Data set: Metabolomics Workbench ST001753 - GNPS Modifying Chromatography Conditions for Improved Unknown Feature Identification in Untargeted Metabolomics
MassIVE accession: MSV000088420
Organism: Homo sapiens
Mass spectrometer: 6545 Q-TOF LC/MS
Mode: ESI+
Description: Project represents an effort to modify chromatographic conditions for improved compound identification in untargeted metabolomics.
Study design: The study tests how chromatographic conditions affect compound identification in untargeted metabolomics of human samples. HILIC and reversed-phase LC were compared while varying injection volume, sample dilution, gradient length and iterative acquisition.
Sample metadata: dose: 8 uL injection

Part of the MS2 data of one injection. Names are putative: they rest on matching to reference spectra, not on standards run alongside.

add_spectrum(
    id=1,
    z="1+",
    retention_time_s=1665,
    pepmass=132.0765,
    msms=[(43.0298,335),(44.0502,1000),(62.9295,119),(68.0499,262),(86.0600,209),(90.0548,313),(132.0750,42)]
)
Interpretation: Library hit: Creatine; C4H9N3O2; [M+H]+; CN(CC(=O)O)C(=N)N. Class: Carboxylic acids and derivatives.
Annotated peaks: m/z 90.0548 C3H8NO2+ (loss of CH2N2); m/z 44.0502 C2H6N+ (loss of C2H4N2O2)

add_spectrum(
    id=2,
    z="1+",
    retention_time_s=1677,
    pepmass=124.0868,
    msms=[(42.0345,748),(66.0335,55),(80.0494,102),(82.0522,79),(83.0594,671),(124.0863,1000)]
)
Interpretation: Ion formula C6H10N3+; adduct and structure open.
Annotated peaks: m/z 124.0863 C6H10N3+ precursor; m/z 83.0594 C4H7N2+ (loss of C2H3N); m/z 80.0494 C5H6N+ (loss of CH4N2); m/z 66.0335 C4H4N+ (loss of C2H6N2); m/z 42.0345 C2H4N+ (loss of C4H6N2)

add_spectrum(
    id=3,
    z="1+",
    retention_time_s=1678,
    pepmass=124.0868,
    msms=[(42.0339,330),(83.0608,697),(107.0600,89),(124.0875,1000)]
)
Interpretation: Ion formula C6H10N3+; adduct and structure open.
Annotated peaks: m/z 124.0875 C6H10N3+ precursor; m/z 107.0600 C6H7N2+ (loss of NH3); m/z 83.0608 C4H7N2+ (loss of C2H3N); m/z 42.0339 C2H4N+ (loss of C4H6N2)

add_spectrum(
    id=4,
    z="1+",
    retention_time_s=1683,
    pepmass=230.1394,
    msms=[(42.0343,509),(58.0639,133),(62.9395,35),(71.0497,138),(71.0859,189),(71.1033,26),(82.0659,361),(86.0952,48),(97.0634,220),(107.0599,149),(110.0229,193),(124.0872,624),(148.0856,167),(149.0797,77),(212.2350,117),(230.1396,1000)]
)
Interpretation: Ion formula C12H16N5+; adduct and structure open. Class: Diazines.
Annotated peaks: m/z 230.1396 C12H16N5+ precursor; m/z 124.0872 C6H10N3+ (loss of C6H6N2); m/z 107.0599 C6H7N2+ (loss of C6H9N3); m/z 82.0659 C5H8N+ (loss of C7H8N4); m/z 71.0859 C5H11+ (loss of C7H5N5); m/z 42.0343 C2H4N+ (loss of C10H12N4)

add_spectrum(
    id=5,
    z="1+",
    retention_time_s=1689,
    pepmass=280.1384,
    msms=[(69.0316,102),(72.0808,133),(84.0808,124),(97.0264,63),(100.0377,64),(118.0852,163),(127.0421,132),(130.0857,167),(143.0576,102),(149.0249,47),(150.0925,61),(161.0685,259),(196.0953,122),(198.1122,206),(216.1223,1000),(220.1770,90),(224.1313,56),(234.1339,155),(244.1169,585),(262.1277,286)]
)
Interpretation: Level 3: related to the [M+H]+ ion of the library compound, CC(C)(C)C(N)C(=O)OCC(=O)C(O)C(O)C(O)CO, with -CH2 (-14.0157 Da). So [M+H]+ of C11H21NO7. Treat the relationship as a lead only.
Annotated peaks: m/z 262.1277 C11H20NO6+ (loss of H2O); m/z 244.1169 C11H18NO5+ (loss of 2 H2O); m/z 234.1339 C10H20NO5+ (loss of CH2O2); m/z 216.1223 C10H18NO4+ (loss of CH2O2 + H2O); m/z 198.1122 C10H16NO3+ (loss of CH6O4); m/z 130.0857 C6H12NO2+ (loss of C5H10O5); m/z 118.0852 C5H12NO2+ (loss of C6H10O5); m/z 84.0808 C5H10N+ (loss of C6H12O7); m/z 72.0808 C4H10N+

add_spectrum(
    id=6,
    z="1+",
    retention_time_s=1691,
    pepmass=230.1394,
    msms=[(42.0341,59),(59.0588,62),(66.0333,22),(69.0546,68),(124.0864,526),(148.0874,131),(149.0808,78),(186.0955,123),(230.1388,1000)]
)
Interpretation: Ion formula C12H16N5+; adduct and structure open. Class: Diazines.
Annotated peaks: m/z 230.1388 C12H16N5+ precursor; m/z 148.0874 C8H10N3+ (loss of C4H6N2); m/z 124.0864 C6H10N3+ (loss of C6H6N2); m/z 66.0333 C4H4N+ (loss of C8H12N4); m/z 42.0341 C2H4N+ (loss of C10H12N4)

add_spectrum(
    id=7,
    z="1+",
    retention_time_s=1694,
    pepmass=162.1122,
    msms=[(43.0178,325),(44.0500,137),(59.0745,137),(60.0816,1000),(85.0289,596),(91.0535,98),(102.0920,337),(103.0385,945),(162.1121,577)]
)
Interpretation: Ion formula C7H16NO3+; adduct and structure open. Class: Organonitrogen compounds.
Annotated peaks: m/z 162.1121 C7H16NO3+ precursor; m/z 103.0385 C4H7O3+ (loss of C3H9N); m/z 102.0920 C5H12NO+ (loss of C2H4O2); m/z 91.0535 C7H7+ (loss of H9NO3); m/z 85.0289 C4H5O2+ (loss of C3H11NO); m/z 60.0816 C3H10N+ (loss of C4H6O3); m/z 44.0500 C2H6N+ (loss of C5H10O3); m/z 43.0178 C2H3O+ (loss of C5H13NO2)

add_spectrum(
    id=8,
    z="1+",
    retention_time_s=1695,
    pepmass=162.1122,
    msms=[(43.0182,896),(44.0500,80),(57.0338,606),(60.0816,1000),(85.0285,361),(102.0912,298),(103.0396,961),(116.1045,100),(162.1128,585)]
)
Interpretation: Ion formula C7H16NO3+; adduct and structure open. Class: Organonitrogen compounds.
Annotated peaks: m/z 162.1128 C7H16NO3+ precursor; m/z 103.0396 C4H7O3+ (loss of C3H9N); m/z 102.0912 C5H12NO+ (loss of C2H4O2); m/z 85.0285 C4H5O2+ (loss of C3H11NO); m/z 60.0816 C3H10N+ (loss of C4H6O3); m/z 57.0338 C3H5O+ (loss of C4H11NO2); m/z 44.0500 C2H6N+ (loss of C5H10O3); m/z 43.0182 C2H3O+ (loss of C5H13NO2)

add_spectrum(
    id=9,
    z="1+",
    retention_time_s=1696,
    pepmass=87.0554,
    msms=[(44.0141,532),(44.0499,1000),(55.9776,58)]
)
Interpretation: C3H7N2O+; most likely C3H6N2O as [M+H]+. No structure assigned.
Structure candidates for C3H6N2O [M+H]+, most likely first: 2-Imidazolidinone, O=C1NCCN1: 32%; 4-methyl-1,3-diazetidin-2-one, CC1NC(=O)N1: 5%; 4,5-dihydro-1,3-oxazol-2-amine, NC1=NCCO1: 3%; something else: 60%
Annotated peaks: m/z 44.0499 C2H6N+ (loss of HNCO); m/z 44.0141 CH2NO+ (loss of C2H5N)

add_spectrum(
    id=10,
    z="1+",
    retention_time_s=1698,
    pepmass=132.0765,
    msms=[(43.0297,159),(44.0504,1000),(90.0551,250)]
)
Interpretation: Best structure, with high confidence: Creatine, CN(CC(=O)O)C(=N)N (C4H9N3O2, [M+H]+). Class: Carboxylic acids and derivatives.
Structure candidates for C4H9N3O2 [M+H]+, most likely first: Creatine, CN(CC(=O)O)C(=N)N: 91%; something else: 9%
Annotated peaks: m/z 90.0551 C3H8NO2+ (loss of CH2N2); m/z 44.0504 C2H6N+ (loss of C2H4N2O2)

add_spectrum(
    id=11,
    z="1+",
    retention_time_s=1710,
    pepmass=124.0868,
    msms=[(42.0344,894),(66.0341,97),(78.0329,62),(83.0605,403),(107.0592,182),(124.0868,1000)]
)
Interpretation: Ion formula C6H10N3+; adduct and structure open.
Annotated peaks: m/z 124.0868 C6H10N3+ precursor; m/z 83.0605 C4H7N2+ (loss of C2H3N); m/z 78.0329 C5H4N+ (loss of CH6N2); m/z 66.0341 C4H4N+ (loss of C2H6N2); m/z 42.0344 C2H4N+ (loss of C4H6N2)

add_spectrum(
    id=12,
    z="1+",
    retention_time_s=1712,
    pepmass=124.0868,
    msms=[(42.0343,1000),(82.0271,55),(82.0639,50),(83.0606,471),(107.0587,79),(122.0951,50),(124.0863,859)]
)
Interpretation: Ion formula C6H10N3+; adduct and structure open.
Annotated peaks: m/z 124.0863 C6H10N3+ precursor; m/z 83.0606 C4H7N2+ (loss of C2H3N); m/z 42.0343 C2H4N+ (loss of C4H6N2)

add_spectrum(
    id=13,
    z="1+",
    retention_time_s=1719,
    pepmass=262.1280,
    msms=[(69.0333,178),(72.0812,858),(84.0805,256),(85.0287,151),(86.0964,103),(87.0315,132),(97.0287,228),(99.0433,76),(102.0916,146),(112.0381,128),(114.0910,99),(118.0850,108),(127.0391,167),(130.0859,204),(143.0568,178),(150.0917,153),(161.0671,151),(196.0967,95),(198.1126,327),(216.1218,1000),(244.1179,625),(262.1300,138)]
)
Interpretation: Ion formula C11H20NO6+; adduct and structure open. Class: Carboxylic acids and derivatives.
Annotated peaks: m/z 262.1300 C11H20NO6+ precursor; m/z 244.1179 C11H18NO5+ (loss of H2O); m/z 216.1218 C10H18NO4+ (loss of CH2O2); m/z 198.1126 C10H16NO3+ (loss of CH2O2 + H2O); m/z 196.0967 C10H14NO3+ (loss of CH6O3); m/z 150.0917 C9H12NO+ (loss of C2H8O5); m/z 130.0859 C6H12NO2+ (loss of C5H8O4); m/z 127.0391 C6H7O3+ (loss of C5H13NO3); m/z 114.0910 C6H12NO+ (loss of C5H8O5); m/z 102.0916 C5H12NO+ (loss of C6H8O5); m/z 99.0433 C5H7O2+ (loss of C6H13NO4); m/z 97.0287 C5H5O2+ (loss of C6H15NO4); m/z 86.0964 C5H12N+ (loss of C6H8O6); m/z 85.0287 C4H5O2+ (loss of C7H15NO4); m/z 84.0805 C5H10N+ (loss of C6H10O6); m/z 72.0812 C4H10N+ (loss of C7H10O6); m/z 69.0333 C4H5O+ (loss of C7H15NO5)

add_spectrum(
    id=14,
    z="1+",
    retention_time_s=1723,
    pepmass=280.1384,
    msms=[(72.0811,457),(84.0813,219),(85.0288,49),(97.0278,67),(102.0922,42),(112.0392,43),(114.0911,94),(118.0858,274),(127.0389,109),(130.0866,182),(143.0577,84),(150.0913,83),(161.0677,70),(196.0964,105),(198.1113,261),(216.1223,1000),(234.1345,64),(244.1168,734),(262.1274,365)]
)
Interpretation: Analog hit: a known compound | CC(C)(C)C(N)C(=O)OCC(=O)C(O)C(O)C(O)CO | [M+H]+ | delta -14.0157 | -CH2. Likely C11H21NO7, observed as [M+H]+. Most simply one CH2 fewer (demethylated form or lower homolog), position undetermined. Treat the relationship as a lead only.
Annotated peaks: m/z 262.1274 C11H20NO6+ (loss of H2O); m/z 244.1168 C11H18NO5+ (loss of 2 H2O); m/z 234.1345 C10H20NO5+ (loss of CH2O2); m/z 216.1223 C10H18NO4+ (loss of CH2O2 + H2O); m/z 198.1113 C10H16NO3+ (loss of CH6O4); m/z 196.0964 C10H14NO3+ (loss of CH8O4); m/z 150.0913 C9H12NO+ (loss of C2H10O6); m/z 130.0866 C6H12NO2+ (loss of C5H10O5); m/z 118.0858 C5H12NO2+ (loss of C6H10O5); m/z 114.0911 C6H12NO+ (loss of C5H10O6); m/z 102.0922 C5H12NO+ (loss of C6H10O6); m/z 97.0278 C5H5O2+ (loss of C6H17NO5); m/z 85.0288 C4H5O2+ (loss of C7H17NO5); m/z 84.0813 C5H10N+ (loss of C6H12O7); m/z 72.0811 C4H10N+

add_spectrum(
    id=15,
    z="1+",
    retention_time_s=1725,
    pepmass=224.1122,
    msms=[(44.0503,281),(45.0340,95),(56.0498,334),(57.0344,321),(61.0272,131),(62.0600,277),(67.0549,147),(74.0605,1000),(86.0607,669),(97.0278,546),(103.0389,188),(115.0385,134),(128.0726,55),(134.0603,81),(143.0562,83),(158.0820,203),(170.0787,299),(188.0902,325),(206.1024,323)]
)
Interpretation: C8H18NO6+; most likely C8H17NO6 as [M+H]+. No structure assigned.
Annotated peaks: m/z 206.1024 C8H16NO5+ (loss of H2O); m/z 158.0820 C7H12NO3+ (loss of CH6O3); m/z 134.0603 C8H8NO+ (loss of H10O5); m/z 115.0385 C5H7O3+ (loss of C3H11NO3); m/z 103.0389 C4H7O3+ (loss of C4H11NO3); m/z 97.0278 C5H5O2+ (loss of C3H13NO4); m/z 86.0607 C4H8NO+ (loss of C4H10O5); m/z 74.0605 C3H8NO+ (loss of C5H10O5); m/z 67.0549 C5H7+ (loss of C3H11NO6); m/z 62.0600 C2H8NO+ (loss of C6H10O5); m/z 57.0344 C3H5O+ (loss of C5H13NO5); m/z 56.0498 C3H6N+ (loss of C5H12O6); m/z 45.0340 C2H5O+ (loss of C6H13NO5); m/z 44.0503 C2H6N+ (loss of C6H12O6)

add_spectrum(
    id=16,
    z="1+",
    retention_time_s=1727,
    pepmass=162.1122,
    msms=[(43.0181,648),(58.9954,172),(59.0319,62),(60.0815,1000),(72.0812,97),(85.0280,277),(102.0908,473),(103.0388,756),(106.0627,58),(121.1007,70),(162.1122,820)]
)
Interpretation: Ion formula C7H16NO3+; adduct and structure open. Class: Organonitrogen compounds.
Annotated peaks: m/z 162.1122 C7H16NO3+ precursor; m/z 103.0388 C4H7O3+ (loss of C3H9N); m/z 102.0908 C5H12NO+ (loss of C2H4O2); m/z 85.0280 C4H5O2+ (loss of C3H11NO); m/z 72.0812 C4H10N+ (loss of C3H6O3); m/z 60.0815 C3H10N+ (loss of C4H6O3); m/z 43.0181 C2H3O+ (loss of C5H13NO2)

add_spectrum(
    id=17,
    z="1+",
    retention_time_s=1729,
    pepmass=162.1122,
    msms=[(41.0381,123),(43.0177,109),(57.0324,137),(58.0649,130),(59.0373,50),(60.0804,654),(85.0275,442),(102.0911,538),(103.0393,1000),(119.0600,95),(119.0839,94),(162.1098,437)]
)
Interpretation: Ion formula C7H16NO3+; adduct and structure open. Class: Organonitrogen compounds.
Annotated peaks: m/z 103.0393 C4H7O3+ (loss of C3H9N); m/z 102.0911 C5H12NO+ (loss of C2H4O2); m/z 85.0275 C4H5O2+ (loss of C3H11NO); m/z 60.0804 C3H10N+ (loss of C4H6O3); m/z 58.0649 C3H8N+ (loss of C4H8O3); m/z 57.0324 C3H5O+ (loss of C4H11NO2); m/z 43.0177 C2H3O+ (loss of C5H13NO2); m/z 41.0381 C3H5+ (loss of C4H11NO3)

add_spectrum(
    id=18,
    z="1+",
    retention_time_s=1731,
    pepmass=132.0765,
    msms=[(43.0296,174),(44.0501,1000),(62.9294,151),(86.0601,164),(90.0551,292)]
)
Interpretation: Putatively Creatine (C4H9N3O2, [M+H]+): CN(CC(=O)O)C(=N)N.
Annotated peaks: m/z 90.0551 C3H8NO2+ (loss of CH2N2); m/z 44.0501 C2H6N+ (loss of C2H4N2O2)

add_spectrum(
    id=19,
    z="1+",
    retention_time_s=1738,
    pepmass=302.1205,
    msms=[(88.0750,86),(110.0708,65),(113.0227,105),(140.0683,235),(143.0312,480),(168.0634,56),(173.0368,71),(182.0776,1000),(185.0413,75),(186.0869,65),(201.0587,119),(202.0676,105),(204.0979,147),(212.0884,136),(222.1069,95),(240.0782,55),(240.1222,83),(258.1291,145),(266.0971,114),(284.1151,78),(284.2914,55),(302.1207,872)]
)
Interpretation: C11H21NNaO7+; most likely C11H21NO7 as [M+Na]+. No structure assigned.
Structure candidates for C11H21NO7 [M+Na]+, most likely first: CC(C)C(NC(C=O)C(O)C(O)C(O)CO)C(=O)O: 13%; N-(1-deoxy-fructopyranos-1-yl)-valine betaine, CC(C)C(NCC1(O)OCC(O)C(O)C1O)C(=O)O: 5%; something else: 82%
Annotated peaks: m/z 302.1207 C11H21NNaO7+ precursor; m/z 212.0884 C8H15NNaO4+ (loss of C3H6O3); m/z 202.0676 C6H13NNaO5+ (loss of C5H8O2); m/z 185.0413 C6H10NaO5+ (loss of C5H11NO2); m/z 182.0776 C7H13NNaO3+ (loss of C4H8O4); m/z 168.0634 C6H11NNaO3+ (loss of C5H10O4); m/z 143.0312 C4H8NaO4+ (loss of C7H13NO3); m/z 140.0683 C5H11NNaO2+ (loss of C6H10O5); m/z 113.0227 C5H5O3+ (loss of C6H16NNaO4); m/z 88.0750 C4H10NO+

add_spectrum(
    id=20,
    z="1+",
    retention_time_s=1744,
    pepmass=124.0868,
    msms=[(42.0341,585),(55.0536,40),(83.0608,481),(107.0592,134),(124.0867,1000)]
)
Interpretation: Ion formula C6H10N3+; adduct and structure open.
Annotated peaks: m/z 124.0867 C6H10N3+ precursor; m/z 83.0608 C4H7N2+ (loss of C2H3N); m/z 55.0536 C4H7+ (loss of C2H3N3); m/z 42.0341 C2H4N+ (loss of C4H6N2)

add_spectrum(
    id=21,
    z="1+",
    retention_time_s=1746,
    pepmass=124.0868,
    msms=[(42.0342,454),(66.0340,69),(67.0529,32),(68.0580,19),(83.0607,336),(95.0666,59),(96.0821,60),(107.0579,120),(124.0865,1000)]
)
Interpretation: Ion formula C6H10N3+; adduct and structure open.
Annotated peaks: m/z 124.0865 C6H10N3+ precursor; m/z 83.0607 C4H7N2+ (loss of C2H3N); m/z 66.0340 C4H4N+ (loss of C2H6N2); m/z 42.0342 C2H4N+ (loss of C4H6N2)

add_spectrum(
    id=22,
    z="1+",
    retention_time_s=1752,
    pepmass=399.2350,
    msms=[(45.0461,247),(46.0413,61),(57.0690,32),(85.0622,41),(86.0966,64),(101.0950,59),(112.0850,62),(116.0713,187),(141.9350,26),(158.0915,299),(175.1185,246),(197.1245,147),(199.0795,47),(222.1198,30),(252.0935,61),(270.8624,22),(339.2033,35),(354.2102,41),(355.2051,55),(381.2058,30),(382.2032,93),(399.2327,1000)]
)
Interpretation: C17H31N6O5+; most likely C17H30N6O5 as [M+H]+. No structure assigned.
Structure candidates for C17H30N6O5 [M+H]+, most likely first: CC(C)CC(NC(=O)C1CCC(=O)N1)C(=O)NC(CCCN=C(N)N)C(=O)O: 44%; Pyroglutamylisoleucylarginine, CCC(C)C(NC(=O)C1CCC(=O)N1)C(=O)NC(CCCN=C(N)N)C(=O)O: 9%; something else: 47%
Annotated peaks: m/z 399.2327 C17H31N6O5+ precursor; m/z 339.2033 C16H27N4O4+ (loss of CH4N2O); m/z 222.1198 C6H16N5O4+ (loss of C11H15NO); m/z 197.1245 C5H17N4O4+; m/z 175.1185 C6H15N4O2+; m/z 158.0915 C6H12N3O2+; m/z 116.0713 C5H10NO2+; m/z 86.0966 C5H12N+; m/z 57.0690 C4H9+

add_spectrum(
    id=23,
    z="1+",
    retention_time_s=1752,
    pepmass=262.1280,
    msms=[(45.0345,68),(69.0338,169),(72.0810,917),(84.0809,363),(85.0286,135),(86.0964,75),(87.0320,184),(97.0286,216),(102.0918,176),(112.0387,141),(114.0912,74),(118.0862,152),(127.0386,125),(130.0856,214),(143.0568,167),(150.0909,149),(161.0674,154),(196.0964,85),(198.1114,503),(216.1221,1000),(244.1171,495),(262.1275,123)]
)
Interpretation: Ion formula C11H20NO6+; adduct and structure open. Class: Carboxylic acids and derivatives.
Annotated peaks: m/z 262.1275 C11H20NO6+ precursor; m/z 244.1171 C11H18NO5+ (loss of H2O); m/z 216.1221 C10H18NO4+ (loss of CH2O2); m/z 198.1114 C10H16NO3+ (loss of CH2O2 + H2O); m/z 196.0964 C10H14NO3+ (loss of CH6O3); m/z 150.0909 C9H12NO+ (loss of C2H8O5); m/z 130.0856 C6H12NO2+ (loss of C5H8O4); m/z 127.0386 C6H7O3+ (loss of C5H13NO3); m/z 118.0862 C5H12NO2+ (loss of C6H8O4); m/z 114.0912 C6H12NO+ (loss of C5H8O5); m/z 112.0387 C5H6NO2+ (loss of C6H14O4); m/z 102.0918 C5H12NO+ (loss of C6H8O5); m/z 97.0286 C5H5O2+ (loss of C6H15NO4); m/z 86.0964 C5H12N+ (loss of C6H8O6); m/z 85.0286 C4H5O2+ (loss of C7H15NO4); m/z 84.0809 C5H10N+ (loss of C6H10O6); m/z 72.0810 C4H10N+ (loss of C7H10O6); m/z 69.0338 C4H5O+ (loss of C7H15NO5)

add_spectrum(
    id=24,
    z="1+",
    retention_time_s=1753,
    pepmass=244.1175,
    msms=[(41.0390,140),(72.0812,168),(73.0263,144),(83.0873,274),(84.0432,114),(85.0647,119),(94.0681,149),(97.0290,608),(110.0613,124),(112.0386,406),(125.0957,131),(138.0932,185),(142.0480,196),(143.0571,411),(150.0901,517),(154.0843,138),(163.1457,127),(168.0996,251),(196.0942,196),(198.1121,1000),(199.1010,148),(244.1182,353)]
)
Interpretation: Ion formula C11H18NO5+; adduct and structure open.
Annotated peaks: m/z 244.1182 C11H18NO5+ precursor; m/z 198.1121 C10H16NO3+ (loss of CH2O2); m/z 125.0957 C8H13O+ (loss of C3H5NO4); m/z 112.0386 C5H6NO2+ (loss of C6H12O3); m/z 97.0290 C5H5O2+ (loss of C6H13NO3); m/z 85.0647 C5H9O+ (loss of C6H9NO4); m/z 72.0812 C4H10N+ (loss of C7H8O5); m/z 41.0390 C3H5+

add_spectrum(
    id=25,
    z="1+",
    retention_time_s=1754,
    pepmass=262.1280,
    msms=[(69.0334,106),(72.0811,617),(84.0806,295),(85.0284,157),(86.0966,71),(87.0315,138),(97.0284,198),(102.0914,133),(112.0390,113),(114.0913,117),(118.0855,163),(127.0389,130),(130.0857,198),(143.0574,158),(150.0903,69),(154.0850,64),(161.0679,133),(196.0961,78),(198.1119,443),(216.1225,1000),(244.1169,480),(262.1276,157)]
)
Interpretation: Ion formula C11H20NO6+; adduct and structure open. Class: Carboxylic acids and derivatives.
Annotated peaks: m/z 262.1276 C11H20NO6+ precursor; m/z 244.1169 C11H18NO5+ (loss of H2O); m/z 216.1225 C10H18NO4+ (loss of CH2O2); m/z 198.1119 C10H16NO3+ (loss of CH2O2 + H2O); m/z 196.0961 C10H14NO3+ (loss of CH6O3); m/z 150.0903 C9H12NO+ (loss of C2H8O5); m/z 130.0857 C6H12NO2+ (loss of C5H8O4); m/z 127.0389 C6H7O3+ (loss of C5H13NO3); m/z 118.0855 C5H12NO2+ (loss of C6H8O4); m/z 114.0913 C6H12NO+ (loss of C5H8O5); m/z 112.0390 C5H6NO2+ (loss of C6H14O4); m/z 102.0914 C5H12NO+ (loss of C6H8O5); m/z 97.0284 C5H5O2+ (loss of C6H15NO4); m/z 86.0966 C5H12N+ (loss of C6H8O6); m/z 85.0284 C4H5O2+ (loss of C7H15NO4); m/z 84.0806 C5H10N+ (loss of C6H10O6); m/z 72.0811 C4H10N+ (loss of C7H10O6); m/z 69.0334 C4H5O+ (loss of C7H15NO5)
